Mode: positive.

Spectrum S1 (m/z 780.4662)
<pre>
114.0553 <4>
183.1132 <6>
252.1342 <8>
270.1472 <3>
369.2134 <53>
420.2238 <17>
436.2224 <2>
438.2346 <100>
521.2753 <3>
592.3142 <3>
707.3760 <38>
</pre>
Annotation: Unassigned. tR 572 s.

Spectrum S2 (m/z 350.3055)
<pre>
71.0503 <5>
74.0970 <10> (C4H12N+)
81.0705 <9> (C6H9+)
85.0653 <7> (C5H9O+)
90.9770 <7>
95.0860 <13> (C7H11+)
99.0809 <17> (C6H11O+)
121.1017 <14> (C9H13+)
123.1163 <6> (C9H15+)
125.0961 <8> (C8H13O+)
131.0858 <7> (C10H11+)
133.1014 <8> (C10H13+)
135.1172 <18> (C10H15+)
145.1013 <6> (C11H13+)
147.1179 <6>
149.1329 <11> (C11H17+)
163.1477 <9> (C12H19+)
221.1895 <6> (C15H25O+)
235.2066 <15> (C16H27O+)
249.2218 <10> (C17H29O+)
252.2324 <7> (C16H30NO+)
266.2483 <7> (C17H32NO+)
303.3157 <18>
303.3533 <8>
315.2675 <32> (C22H35O+)
332.2953 <11> (C22H38NO+)
333.2787 <100> (C22H37O2+)
350.3066 <21> (C22H40NO2+ precursor)
</pre>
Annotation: The ion is C22H40NO2+. tR 585 s.

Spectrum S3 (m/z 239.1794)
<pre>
69.0705 <1> (C5H9+)
89.0603 <1>
95.0857 <1>
119.0856 <1> (C9H11+)
133.1013 <1> (C10H13+)
147.1167 <1>
157.1011 <1>
169.1006 <2> (C13H13+)
171.1167 <1>
183.1169 <7> (C14H15+)
195.1169 <1>
196.1253 <1>
197.1325 <11> (C15H17+)
210.1401 <7> (C16H18+•)
211.1481 <22> (C16H19+)
224.1563 <2> (C17H20+•)
239.1793 <100> (C18H23+ precursor)
</pre>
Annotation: Tentative composition C18H23+. tR 588 s.

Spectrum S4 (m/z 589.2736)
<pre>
186.0161 <15> (C8H5NNaO3+)
269.7602 <5>
287.0643 <24> (C12H12N2NaO5+)
325.1961 <6> (C25H25+)
426.2470 <73> (C20H37NNaO7+)
589.2727 <100> (C28H42N2NaO10+ precursor)
</pre>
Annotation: The ion is C28H42N2NaO10+. Another ion of the same compound would help confirm this. tR 596 s.

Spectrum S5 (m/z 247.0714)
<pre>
124.0872 <25>
136.0392 <10> (C7H6NO2+)
164.0345 <3>
191.0817 <3>
219.0766 <100> (C11H11N2O3+)
247.0715 <19> (C12H11N2O4+ precursor)
</pre>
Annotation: Tentative composition C12H11N2O4+. tR 601 s.

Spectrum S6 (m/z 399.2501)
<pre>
55.0551 <7> (C4H7+)
57.0705 <26> (C4H9+ (piece *CCCC))
59.0500 <5> (C3H7O+)
74.0970 <9>
83.0862 <18> (C6H11+)
101.0964 <40> (C6H13O+ (piece *CCOCCCC))
143.0109 <10> (C2H8O5P+)
199.0729 <100> (C6H16O5P+)
218.0182 <19>
299.1620 <40> (C12H28O6P+ (piece *OP(=O)(OCCOCCCC)OCCOCCCC))
303.3044 <5>
399.2525 <20> (C18H40O7P+ precursor)
</pre>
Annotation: [M+H]+ of C18H39O7P: Tri(butoxyethyl)phosphate, CCCCOCCOP(=O)(OCCOCCCC)OCCOCCCC. Class: Organic phosphoric acids and derivatives. tR 605 s.
Structure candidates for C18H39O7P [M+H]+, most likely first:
- 95% Tri(butoxyethyl)phosphate, CCCCOCCOP(=O)(OCCOCCCC)OCCOCCCC
- 5% not listed

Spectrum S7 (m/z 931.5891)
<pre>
84.0814 <27> (C5H10N+)
107.0860 <20> (C8H11+)
130.0864 <38> (C6H12NO2+)
175.1119 <34> (C12H15O+)
193.1226 <20> (C12H17O2+)
241.1951 <32> (C18H25+)
269.1896 <19> (C19H25O+)
273.1849 <49> (C18H25O2+)
291.2321 <22> (C19H31O2+)
305.2122 <37> (C19H29O3+)
323.2231 <37>
334.1642 <26> (C18H24NO5+)
351.2528 <42> (C21H35O4+)
395.2211 <26> (C25H31O4+)
452.2999 <39> (C25H42NO6+)
464.2788 <22> (C29H38NO4+)
474.2635 <19> (C30H36NO4+)
478.2530 <19> (C36H32N+)
492.2751 <42> (C30H38NO5+)
510.2867 <24> (C30H40NO6+)
524.3020 <46> (C31H42NO6+)
542.3100 <21> (C31H44NO7+)
796.4762 <35> (C46H68O11+•)
814.4891 <83> (C49H68NO9+)
828.5039 <24> (C50H70NO9+)
832.4982 <35> (C49H70NO10+)
846.5140 <53> (C50H72NO10+)
864.5253 <100> (C50H74NO11+)
</pre>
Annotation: Ion C51H83N2O13+, likely [M+NH4]+ of C51H79NO13; structure open. tR 619 s.
Structure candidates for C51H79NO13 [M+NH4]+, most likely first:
- 14% Rapamycin, COC1CC2CCC(C)C(O)(O2)C(=O)C(=O)N2CCCCC2C(=O)OC(C(C)CC2CCC(O)C(OC)C2)CC(=O)C(C)C=C(C)C(O)C(OC)C(=O)C(C)CC(C)C=CC=CC=C1C
- 5% COCC(=O)C(C)CC(C)C=CC=CC=C(C)C(CC1CCC(C)C(O)(C(=O)C(=O)N2CCCCC2C(=O)OC(CC(=O)C(C)=CC(C)C=O)C(C)CC2CCC(O)C(OC)C2)O1)OC
- 3% COC(CC1CCC(C)C(O)(C(=O)C(=O)N2CCCCC2C(=O)O)O1)C(C)=CC=CC=CC(C)CC(C)C(=O)C(OC)C(O)C(C)=CC(C)C(=O)C=CC(C)CC1CCC(OC)C(O)C1
- 3% COC(CC1CCC(C)C(O)(C2(O)OC(=O)C3CCCCN3C2=O)O1)C(C)=CC=CC=CC(C)CC(C)C(=O)C(OC)C(O)C(C)=CC(C)C(=O)C=CC(C)CC1CCC(O)C(OC)C1
- 75% not listed

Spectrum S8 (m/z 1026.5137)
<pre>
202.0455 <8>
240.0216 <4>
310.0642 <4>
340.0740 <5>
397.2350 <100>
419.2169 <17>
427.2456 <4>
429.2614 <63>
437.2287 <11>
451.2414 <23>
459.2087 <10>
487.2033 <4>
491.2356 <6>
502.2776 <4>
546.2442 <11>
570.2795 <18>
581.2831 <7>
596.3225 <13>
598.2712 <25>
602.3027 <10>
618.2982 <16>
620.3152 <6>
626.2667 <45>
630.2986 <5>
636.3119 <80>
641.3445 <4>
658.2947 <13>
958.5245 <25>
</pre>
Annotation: Unassigned. tR 619 s.

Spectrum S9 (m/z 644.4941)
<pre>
87.0445 <5> (C4H7O2+)
89.0602 <71> (C4H9O2+)
117.0908 <2>
131.0703 <4>
133.0861 <100> (C6H13O3+)
175.0972 <2>
177.1123 <49> (C8H17O4+)
221.1386 <10> (C10H21O5+)
265.1639 <5> (C12H25O6+)
283.1758 <3>
309.1911 <3>
327.2009 <4>
371.2264 <5>
415.2516 <7>
459.2113 <2>
459.2802 <42> (C20H43O11+)
644.4878 <4> (C32H70NO11+ precursor)
</pre>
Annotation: Ion C32H70NO11+, likely [M+NH4]+ of C32H66O11; structure open. Class: Organooxygen compounds. tR 620 s.
Structure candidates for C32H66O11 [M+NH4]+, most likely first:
- 37% CCCCCCCCCCCCOCCOCCOCCOCCOCCOCCOCCOCCOCCOCCO
- 6% CC(C)CC(C)CC(CC(C)C)OCCOCCOCCOCCOCCOCCOCCOCCOCCOCCO
- 4% CCCCCCCCCCC(C)OCCOCCOCCOCCOCCOCCOCCOCCOCCOCCO (in silico)
- 53% not listed

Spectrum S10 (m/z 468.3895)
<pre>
74.0970 <3>
89.0602 <44>
133.0861 <55>
177.1122 <31>
195.1227 <6> (C8H19O5+)
221.1390 <2>
239.1482 <5> (C10H23O6+)
283.1752 <100> (C12H27O7+)
</pre>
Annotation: Ion C24H54NO7+, likely [M+NH4]+ of C24H50O7; structure open. tR 625 s.
Structure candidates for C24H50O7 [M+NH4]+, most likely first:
- 30% Hexaethylene glycol monododecyl ether, CCCCCCCCCCCCOCCOCCOCCOCCOCCOCCO
- 7% CCCCCCCCCCC(C)OCCOCCOCCOCCOCCOCCO (in silico)
- 7% CC(C)CC(C)CC(CC(C)C)OCCOCCOCCOCCOCCOCCO
- 56% not listed

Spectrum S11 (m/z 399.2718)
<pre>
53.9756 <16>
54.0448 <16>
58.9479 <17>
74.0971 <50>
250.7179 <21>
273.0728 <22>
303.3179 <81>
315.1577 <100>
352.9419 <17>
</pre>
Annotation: Unassigned. tR 631 s.

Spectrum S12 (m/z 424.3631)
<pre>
55.0677 <5>
57.0706 <9> (C4H9+)
71.0862 <14> (C5H11+)
74.0972 <22>
85.1019 <13> (C6H13+)
89.0602 <100>
97.1019 <5> (C7H13+)
127.1487 <5> (C9H19+)
133.0862 <97>
151.0968 <7> (C6H15O4+)
169.1954 <7> (C12H25+)
177.1119 <31>
195.1224 <9> (C8H19O5+)
218.9660 <18>
239.1487 <83> (C10H23O6+)
257.2475 <13>
264.3180 <5>
407.3368 <68> (C22H47O6+)
</pre>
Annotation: The ion is C22H50NO6+. Class: Organooxygen compounds. tR 632 s.

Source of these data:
MS platform: Q Exactive HF
Preparation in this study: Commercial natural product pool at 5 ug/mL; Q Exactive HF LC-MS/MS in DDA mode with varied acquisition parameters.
Method: DDA, NCE 20
Dose: 5 ug/mL
Material: commercial natural products pool
Title: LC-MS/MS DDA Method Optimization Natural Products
Tags: Natural compounds, Parameters, DDA
